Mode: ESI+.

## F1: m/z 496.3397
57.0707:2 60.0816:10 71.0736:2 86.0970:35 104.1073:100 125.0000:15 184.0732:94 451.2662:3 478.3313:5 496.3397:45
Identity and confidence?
Lipid: LPC 16:0 (C24H50NO7P, [M+H]+). It comes off at 4.7 min.
Peak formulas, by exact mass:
  60.0816 C3H10N+
  86.0970 C5H12N+
  104.1073 C5H14NO+
  125.0000 C2H6O4P+
  184.0732 C5H15NO4P+
  478.3313 C24H49NO6P+
  496.3397 precursor

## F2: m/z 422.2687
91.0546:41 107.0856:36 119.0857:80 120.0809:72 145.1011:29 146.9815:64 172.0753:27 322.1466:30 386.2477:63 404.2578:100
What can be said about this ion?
The ion is C27H36NO3+. (p = 1.00). It comes off at 4.7 min.
Peak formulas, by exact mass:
  91.0546 C7H7+
  107.0856 C8H11+
  119.0857 C9H11+
  120.0809 C8H10N+
  145.1011 C11H13+
  172.0753 C11H10NO+
  386.2477 C27H32NO+
  404.2578 C27H34NO2+

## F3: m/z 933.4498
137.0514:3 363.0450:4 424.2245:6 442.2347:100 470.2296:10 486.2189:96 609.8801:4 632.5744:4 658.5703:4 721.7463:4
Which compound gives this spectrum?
No annotation. It comes off at 4.7 min.

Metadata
Organism or sample type: Solanum tuberosum
Mass spectrometer: Orbitrap
Material: tuber skin (periderm)
Extract: methanol with 1% acetic acid
